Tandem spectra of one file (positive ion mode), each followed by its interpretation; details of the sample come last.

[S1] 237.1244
237.1256 100 C12H17N2O3+ (precursor)
220.1313 5
220.0982 31 C12H14NO3+
220.0637 5
219.1488 4
219.1145 23 C12H15N2O2+
219.0795 15
218.1200 7
209.1302 5 C11H17N2O2+
206.0821 5 C11H12NO3+
202.0873 7 C12H12NO2+
201.1039 4 C12H13N2O+
194.1183 7 C11H16NO2+
193.1349 4 C11H17N2O+
192.1033 18 C11H14NO2+
191.1204 5 C11H15N2O+
178.0866 6
177.0923 5 C11H13O2+
176.1079 11 C11H14NO+
174.0919 5 C11H12NO+
166.0874 4 C9H12NO2+
164.0717 7 C9H10NO2+
153.0798 4 C8H11NO2+•
152.0718 8 C8H10NO2+
150.0923 4 C9H12NO+
147.0929 8 C9H11N2+
146.0975 6 C10H12N+
140.0716 8 C7H10NO2+
138.0560 4 C7H8NO2+
136.0768 4 C8H10NO+
126.0561 5 C6H8NO2+
122.0612 5 C7H8NO+
121.0773 11 C7H9N2+
120.0819 5 C8H10N+
111.0693 4
86.0978 6 C5H12N+
The ion is C12H17N2O3+. Estimated probability 0.99. Elutes at 2.8 min.

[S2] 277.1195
277.1214 100 C14H17N2O4+ (precursor)
260.1319 7
260.0944 4 C14H14NO4+
259.1433 3
259.1097 41 C14H15N2O3+
233.1301 7 C13H17N2O2+
232.1360 5
232.1172 3
232.0969 4
231.1147 41 C13H15N2O2+
218.1192 3 C13H16NO2+
217.0996 3 C12H13N2O2+
216.1039 2 C13H14NO2+
204.1034 2 C12H14NO2+
190.0871 3 C11H12NO2+
163.0880 4 C9H11N2O+
144.0672 3 C6H10NO3+
138.0561 7 C7H8NO2+
128.0717 4 C6H10NO2+
126.0560 5 C6H8NO2+
120.0821 2 C8H10N+
115.0403 3 C5H7O3+
111.0454 5 C6H7O2+
110.0614 4 C6H8NO+
101.0609 2 C5H9O2+
99.0454 6 C5H7O2+
98.0612 3 C5H8NO+
97.0296 3 C5H5O2+
86.0978 3 C5H12N+
85.0297 15 C4H5O2+
84.0823 3 C5H10N+
84.0457 5 C4H6NO+
83.0505 3 C5H7O+
74.0615 3 C3H8NO+
72.0822 3 C4H10N+
70.0665 4 C4H8N+
The ion is C14H17N2O4+. Estimated probability 1.00. Elutes at 2.7 min.

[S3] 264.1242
264.1256 100 C14H18NO4+ (precursor)
248.0931 3 C13H14NO4+
247.1462 7
247.1104 16
246.1512 3
246.1141 18 C14H16NO3+
245.1316 5
245.0953 3
229.0992 3
228.1035 2 C14H14NO2+
221.1302 3
220.1339 4 C13H18NO2+
220.0979 2 C12H14NO3+
219.1508 3
219.1151 6
218.1191 8 C13H16NO2+
204.1402 2
204.1035 4 C12H14NO2+
203.1217 3
202.1246 2 C13H16NO+
200.1087 3 C13H14NO+
196.0980 2 C10H14NO3+
190.0871 2 C11H12NO2+
176.1078 2 C11H14NO+
169.0509 3 C8H9O4+
162.0924 2 C10H12NO+
160.1127 3 C11H14N+
137.0972 2 C9H13O+
126.0562 6 C6H8NO2+
111.0453 3 C6H7O2+
110.0615 2 C6H8NO+
101.0611 2 C5H9O2+
86.0977 2 C5H12N+
85.0298 3 C4H5O2+
84.0459 4 C4H6NO+
70.0666 2 C4H8N+
The ion is C14H18NO4+. Estimated probability 0.99. Elutes at 2.9 min.

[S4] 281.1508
281.1533 100 C14H21N2O4+ (precursor)
264.1232 4
264.0844 3
263.1414 21 C14H19N2O3+
263.1051 12
249.0886 2
245.1305 11 C14H17N2O2+
245.0965 2
237.1253 3 C12H17N2O3+
236.1294 5 C13H18NO3+
235.1459 3 C13H19N2O2+
235.1109 4 C12H15N2O3+
222.1135 2 C12H16NO3+
220.0975 3 C12H14NO3+
219.1149 3 C12H15N2O2+
218.1189 3 C13H16NO2+
218.0826 3 C12H12NO3+
206.1185 2 C12H16NO2+
194.1191 2 C11H16NO2+
191.1209 3
182.0819 3 C9H12NO3+
178.0871 3 C10H12NO2+
151.0772 3 C9H11O2+
148.1137 2 C10H14N+
136.0768 21 C8H10NO+
124.0769 2 C7H10NO+
123.0809 4
120.0821 3 C8H10N+
111.0454 3 C6H7O2+
110.0612 2 C6H8NO+
97.0296 2 C5H5O2+
86.0979 3 C5H12N+
84.0822 3 C5H10N+
83.0505 2 C5H7O+
72.0822 21 C4H10N+
70.0665 3 C4H8N+
The ion is C14H21N2O4+. Estimated probability 1.00. Elutes at 2.6 min.

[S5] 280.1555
280.1569 100 C15H22NO4+ (precursor)
263.1414 16
263.1052 8
262.1469 4 C15H20NO3+
262.1064 4
261.1258 4
249.0881 2
245.1306 9
237.1248 2
235.1455 2
235.1096 5
234.1507 2 C14H20NO2+
233.1319 2
221.0945 2
220.1334 2
220.0979 2 C12H14NO3+
219.1154 3
217.1362 2
216.1407 2 C14H18NO+
207.1143 2
192.1028 2 C11H14NO2+
191.1211 2
190.0876 2 C11H12NO2+
182.0819 2 C9H12NO3+
165.1035 2
149.0247 13 C8H5O3+
148.1135 2 C10H14N+
136.0769 17 C8H10NO+
123.0808 3
120.0822 3 C8H10N+
116.0719 5 C5H10NO2+
86.0977 4 C5H12N+
84.0821 2 C5H10N+
72.0822 11 C4H10N+
70.0665 3 C4H8N+
57.0712 3 C4H9+
The ion is C15H22NO4+. Estimated probability 1.00. Elutes at 2.6 min.

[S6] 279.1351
279.1375 100 C14H19N2O4+ (precursor)
262.1466 5
262.1102 11 C14H16NO4+
261.1259 20 C14H17N2O3+
261.0910 6
260.1319 3
260.0922 4
247.1098 5 C13H15N2O3+
244.0979 3 C14H14NO3+
243.1150 3 C14H15N2O2+
235.1460 3 C13H19N2O2+
234.1506 3
234.1125 4
233.1308 6 C13H17N2O2+
220.1347 3 C13H18NO2+
220.0976 3 C12H14NO3+
219.1140 3 C12H15N2O2+
218.1189 4 C13H16NO2+
217.0988 3 C12H13N2O2+
216.1035 4 C13H14NO2+
200.0723 4 C12H10NO2+
182.1188 3 C10H16NO2+
177.1040 4 C10H13N2O+
175.0884 3 C10H11N2O+
166.0876 3 C9H12NO2+
149.0246 14 C8H5O3+
146.0611 3 C9H8NO+
120.0821 7 C8H10N+
111.0455 3 C6H7O2+
110.0615 3 C6H8NO+
101.0609 3 C5H9O2+
99.0454 4 C5H7O2+
86.0978 4 C5H12N+
84.0459 3 C4H6NO+
70.0665 4 C4H8N+
57.0713 4 C4H9+
The ion is C14H19N2O4+. Estimated probability 0.97. Elutes at 2.9 min.

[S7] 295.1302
295.1317 100 C14H19N2O5+ (precursor)
278.1425 5
278.1020 14
277.1573 6
277.1206 32 C14H17N2O4+
277.0853 5
276.1354 7
263.1048 16 C13H15N2O4+
259.1098 5 C14H15N2O3+
251.1405 7 C13H19N2O3+
250.1072 6
249.1254 8 C13H17N2O3+
236.1319 4
235.1105 6 C12H15N2O3+
234.1136 7 C13H16NO3+
233.1305 7 C13H17N2O2+
232.0984 7 C13H14NO3+
231.1155 10 C13H15N2O2+
187.0618 8 C8H11O5+
180.0420 6
179.0583 8 C9H9NO3+•
178.0875 5 C10H12NO2+
166.0875 8 C9H12NO2+
138.0925 5 C8H12NO+
136.0770 6 C8H10NO+
127.0405 10 C6H7O3+
124.0769 5 C7H10NO+
120.0821 14 C8H10N+
99.0454 5 C5H7O2+
97.0298 8 C5H5O2+
88.0407 8 C3H6NO2+
86.0978 9 C5H12N+
84.0821 5 C5H10N+
84.0458 7 C4H6NO+
83.0618 6 C4H7N2+
70.0665 5 C4H8N+
The ion is C14H19N2O5+. Estimated probability 0.99. Elutes at 2.9 min.

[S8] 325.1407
325.1428 100 C15H21N2O6+ (precursor)
308.1530 5
308.1171 12 C15H18NO6+
307.1693 6
307.1316 34 C15H19N2O5+
307.0943 10
293.1154 5 C14H17N2O5+
290.1054 5 C15H16NO5+
289.1202 8 C15H17N2O4+
280.1201 7 C14H18NO5+
279.1360 8 C14H19N2O4+
279.0993 4 C13H15N2O5+
265.1204 5 C13H17N2O4+
263.1376 4
263.1076 4
262.1100 9 C14H16NO4+
261.1247 7 C14H17N2O3+
247.1110 6 C13H15N2O3+
234.1149 4 C13H16NO3+
220.0980 4 C12H14NO3+
218.1187 5 C13H16NO2+
194.1051 5
168.0666 8 C8H10NO3+
163.0627 8
152.0713 4 C8H10NO2+
140.0717 8 C7H10NO2+
136.0768 7 C8H10NO+
128.0715 4 C6H10NO2+
124.0771 5 C7H10NO+
111.0453 4 C6H7O2+
110.0615 4 C6H8NO+
98.0614 5 C5H8NO+
85.0299 5 C4H5O2+
84.0823 4 C5H10N+
84.0458 5 C4H6NO+
70.0666 7 C4H8N+
The ion is C15H21N2O6+. Estimated probability 0.99. Elutes at 2.8 min.

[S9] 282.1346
282.1365 100 C14H20NO5+ (precursor)
265.1206 8
264.1624 4
264.1254 10 C14H18NO4+
264.0890 8
263.1412 16
263.1052 8
246.1350 4
245.1303 13
240.1244 6 C12H18NO4+
237.1263 8
236.1295 29 C13H18NO3+
236.0931 4 C12H14NO4+
224.0934 11 C11H14NO4+
222.1136 5 C12H16NO3+
219.1165 4
218.1186 4 C13H16NO2+
218.0830 4 C12H12NO3+
194.1191 12 C11H16NO2+
192.1024 4
178.0874 15 C10H12NO2+
176.1083 6 C11H14NO+
160.0769 6 C10H10NO+
151.0767 8 C9H11O2+
149.0974 7 C10H13O+
136.0767 4 C8H10NO+
136.0632 4
127.0766 4 C7H11O2+
124.0770 4 C7H10NO+
123.0807 6
111.0453 6 C6H7O2+
109.0661 4 C7H9O+
105.0712 4 C8H9+
83.0505 4 C5H7O+
74.0251 8 C2H4NO2+
70.0664 4 C4H8N+
Likely formula C14H19NO5 ([M+H]+, ion C14H20NO5+). Estimated probability 0.96. Elutes at 2.8 min.

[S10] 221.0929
221.0946 38 C11H13N2O3+ (precursor)
204.1026 4
204.0676 6 C11H10NO3+
203.1196 7
203.0832 13 C11H11N2O2+
202.0868 2
177.1031 2
176.1083 4
176.0911 7
176.0720 2
175.0880 100 C10H11N2O+
174.0919 3
159.0649 2
158.0613 35 C10H8NO+
157.0772 9 C10H9N2+
132.0455 9 C8H6NO+
130.0662 16 C9H8N+
128.0718 2
120.0586 5
119.0173 7
113.0610 2
111.0453 3
84.0457 2
The ion is C11H13N2O3+. Estimated probability 1.00. Elutes at 2.7 min.

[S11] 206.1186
206.1191 100 C12H16NO2+ (precursor)
190.0874 1 C11H12NO2+
189.1038 3
189.0306 1
188.1438 1
188.1074 2
188.0719 1
179.0838 1
178.1241 3 C11H16NO+
163.1109 1
163.0878 5
162.0925 2 C10H12NO+
161.0969 1 C11H13O+
160.1131 3 C11H14N+
160.0882 1
160.0766 1 C10H10NO+
156.0663 1
149.0972 5 C10H13O+
149.0248 1
147.0813 1 C10H11O+
146.0975 1 C10H12N+
146.0612 1 C9H8NO+
145.0896 2
133.1022 1
132.0821 1 C9H10N+
126.0560 1 C6H8NO2+
120.0823 1 C8H10N+
119.0866 1 C9H11+
111.0453 1 C6H7O2+
108.0454 1 C6H6NO+
105.0711 1 C8H9+
100.0771 1 C5H10NO+
99.0453 1 C5H7O2+
97.0294 1 C5H5O2+
85.0299 1 C4H5O2+
71.0505 1 C4H7O+
The ion is C12H16NO2+. Estimated probability 0.99. Elutes at 2.9 min.

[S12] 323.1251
323.1263 100 C15H19N2O6+ (precursor)
307.1320 4
306.1412 4
306.0963 6
305.1519 10
305.1153 26 C15H17N2O5+
287.1041 5 C15H15N2O4+
279.1367 6 C14H19N2O4+
278.1060 4 C14H16NO5+
277.1201 10 C14H17N2O4+
263.1049 5 C13H15N2O4+
261.1255 10 C14H17N2O3+
260.0914 4
259.1113 4
243.1156 4 C14H15N2O2+
233.1303 5 C13H17N2O2+
232.0978 3 C13H14NO3+
186.0774 3 C8H12NO4+
168.0665 6 C8H10NO3+
163.0628 5
144.0666 4 C6H10NO3+
138.0560 17 C7H8NO2+
126.0561 7 C6H8NO2+
124.0768 5 C7H10NO+
111.0452 5 C6H7O2+
110.0614 4 C6H8NO+
101.0610 3 C5H9O2+
99.0454 4 C5H7O2+
98.0614 4 C5H8NO+
87.0453 3 C4H7O2+
86.0979 4 C5H12N+
85.0297 5 C4H5O2+
84.0458 4 C4H6NO+
83.0506 4 C5H7O+
71.0506 10 C4H7O+
70.0664 5 C4H8N+
The ion is C15H19N2O6+. Estimated probability 0.98. Elutes at 2.8 min.

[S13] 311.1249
311.1277 100 C14H19N2O6+ (precursor)
294.1382 12
294.0956 19
293.1541 20
293.1165 54 C14H17N2O5+
292.1231 9
279.1007 9 C13H15N2O5+
276.0901 11 C14H14NO5+
275.1061 11 C14H15N2O4+
267.1374 10 C13H19N2O4+
266.1009 10
265.1216 21 C13H17N2O4+
251.1055 10 C12H15N2O4+
249.1257 11 C13H17N2O3+
248.0919 11
247.1105 10 C13H15N2O3+
245.0673 21
232.0981 9 C13H14NO3+
220.0985 10 C12H14NO3+
206.1188 8 C12H16NO2+
206.0832 9 C11H12NO3+
204.1031 10 C12H14NO2+
185.0461 9 C8H9O5+
180.0901 14 C9H12N2O2+•
176.1080 8 C11H14NO+
136.0769 17 C8H10NO+
127.0406 9 C6H7O3+
124.0767 10 C7H10NO+
123.0813 9
111.0451 8 C6H7O2+
110.0614 9 C6H8NO+
98.0613 8 C5H8NO+
86.0978 11 C5H12N+
84.0820 9 C5H10N+
84.0458 8 C4H6NO+
70.0665 11 C4H8N+
The ion is C14H19N2O6+. Estimated probability 1.00. Elutes at 2.7 min.

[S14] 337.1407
337.1425 100 C16H21N2O6+ (precursor)
320.1195 11
319.1681 5
319.1313 30 C16H19N2O5+
319.0932 6
305.1155 7 C15H17N2O5+
302.1009 4
301.1205 11 C16H17N2O4+
293.1472 4
293.1169 4 C14H17N2O5+
291.1363 8 C15H19N2O4+
277.1204 6 C14H17N2O4+
275.1410 8 C15H19N2O3+
273.1230 4 C12H19NO6+•
261.1246 4 C14H17N2O3+
259.1091 4 C14H15N2O3+
205.0995 5 C11H13N2O2+
138.0559 4 C7H8NO2+
136.0765 4 C8H10NO+
130.0873 8 C6H12NO2+
126.0562 4 C6H8NO2+
124.0771 5 C7H10NO+
120.0820 7 C8H10N+
111.0452 4 C6H7O2+
110.0614 4 C6H8NO+
101.0611 5 C5H9O2+
99.0453 4 C5H7O2+
98.0615 4 C5H8NO+
87.0454 6 C4H7O2+
86.0976 4 C5H12N+
85.0299 6 C4H5O2+
84.0457 5 C4H6NO+
83.0507 4 C5H7O+
74.0615 4 C3H8NO+
72.0823 4 C4H10N+
70.0665 5 C4H8N+
The ion is C16H21N2O6+. Estimated probability 0.99. Elutes at 2.9 min.

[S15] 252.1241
252.1253 65 C13H18NO4+ (precursor)
235.1112 21
234.1516 5
234.1141 100 C13H16NO3+
234.0797 7
233.1298 9
233.0942 12
221.0939 5
220.0984 6 C12H14NO3+
216.1037 8 C13H14NO2+
208.0971 3
207.1144 9
206.1185 7 C12H16NO2+
206.0826 8 C11H12NO3+
193.0999 4
192.1031 14 C11H14NO2+
192.0670 3
190.0869 4
188.1078 4
181.0987 13
178.0874 6 C10H12NO2+
166.0875 10 C9H12NO2+
164.1448 5 C11H18N+
162.0923 5 C10H12NO+
147.0648 9
146.0612 62 C9H8NO+
137.0973 4 C9H13O+
124.0768 4 C7H10NO+
123.0818 4
120.0820 8 C8H10N+
110.0614 4
101.0610 4
91.0554 4
88.0406 22 C3H6NO2+
86.0978 6 C5H12N+
60.0458 7 C2H6NO+
Likely formula C13H17NO4 ([M+H]+, ion C13H18NO4+). Estimated probability 0.98. Elutes at 2.9 min.

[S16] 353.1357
353.1380 100 C16H21N2O7+ (precursor)
336.1560 9
336.1148 21
335.1662 16
335.1274 54 C16H19N2O6+
335.0887 10
325.1902 14
320.1730 12
318.1022 12
317.1161 16 C16H17N2O5+
308.1183 10
307.1320 16 C15H19N2O5+
291.1370 10 C15H19N2O4+
290.1060 14 C15H16NO5+
289.1202 14 C15H17N2O4+
174.1139 22 C8H16NO3+
160.0982 73 C7H14NO3+
152.0721 10 C8H10NO2+
142.0875 12 C7H12NO2+
136.0769 12 C8H10NO+
130.0511 14 C5H8NO3+
124.0769 11 C7H10NO+
122.0107 9
120.0819 12 C8H10N+
111.0452 11 C6H7O2+
110.0615 10 C6H8NO+
98.0613 12 C5H8NO+
88.0771 15 C4H10NO+
86.0978 11 C5H12N+
85.0298 15 C4H5O2+
84.0821 9 C5H10N+
84.0458 15 C4H6NO+
83.0505 9 C5H7O+
74.0614 9 C3H8NO+
72.0822 10 C4H10N+
70.0666 11 C4H8N+
The ion is C16H21N2O7+. Estimated probability 0.98. Elutes at 2.8 min.

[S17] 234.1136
234.1144 100 C13H16NO3+ (precursor)
217.1332 3
217.0990 17
216.1391 3
216.1038 8 C13H14NO2+
206.1186 3 C12H16NO2+
202.1093 3
191.1195 3
190.1243 4 C12H16NO+
189.1031 2
188.1085 19 C12H14NO+
184.0984 3 C9H14NO3+
175.0882 3
174.0914 2
152.0720 3 C8H10NO2+
142.0875 4 C7H12NO2+
132.1032 3
128.0714 2 C6H10NO2+
126.0927 2 C7H12NO+
125.0608 3 C7H9O2+
120.0820 3 C8H10N+
113.0609 6 C6H9O2+
111.0453 5 C6H7O2+
110.0614 2 C6H8NO+
100.0770 3 C5H10NO+
99.0453 2 C5H7O2+
98.0613 3 C5H8NO+
97.0662 3 C6H9O+
86.0977 2 C5H12N+
86.0614 3 C4H8NO+
84.0457 2 C4H6NO+
83.0505 4 C5H7O+
74.0614 4 C3H8NO+
72.0822 2 C4H10N+
69.0350 2 C4H5O+
60.0459 3 C2H6NO+
The ion is C13H16NO3+. Estimated probability 1.00. Elutes at 2.9 min.

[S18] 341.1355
341.1378 100 C15H21N2O7+ (precursor)
324.1118 33 C15H18NO7+
323.1646 16
323.1263 56 C15H19N2O6+
323.0894 11
306.0995 17 C15H16NO6+
305.1148 19 C15H17N2O5+
296.1151 17 C14H18NO6+
295.1307 17 C14H19N2O5+
278.1046 19 C14H16NO5+
277.1216 15 C14H17N2O4+
260.0933 12 C14H14NO4+
234.1136 14 C13H16NO3+
232.0983 14 C13H14NO3+
218.0828 11 C12H12NO3+
178.0871 11 C10H12NO2+
154.0873 24 C8H12NO2+
152.0719 17 C8H10NO2+
140.0715 12 C7H10NO2+
138.0561 15 C7H8NO2+
136.0766 12 C8H10NO+
129.0564 11 C6H9O3+
127.0408 15 C6H7O3+
126.0564 11 C6H8NO2+
124.0768 15 C7H10NO+
111.0452 14 C6H7O2+
110.0614 16 C6H8NO+
99.0456 11 C5H7O2+
98.0613 12 C5H8NO+
87.0455 17 C4H7O2+
86.0614 12 C4H8NO+
85.0297 12 C4H5O2+
84.0823 12 C5H10N+
83.0505 16 C5H7O+
70.0666 18 C4H8N+
69.0350 12 C4H5O+
The ion is C15H21N2O7+. Estimated probability 0.97. Elutes at 2.8 min.

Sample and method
Listed for the study as a whole: Synechococcus, environmental samples
Instrument: Q Exactive
Method: Pos mode, MS2
Material: marine DOM
Data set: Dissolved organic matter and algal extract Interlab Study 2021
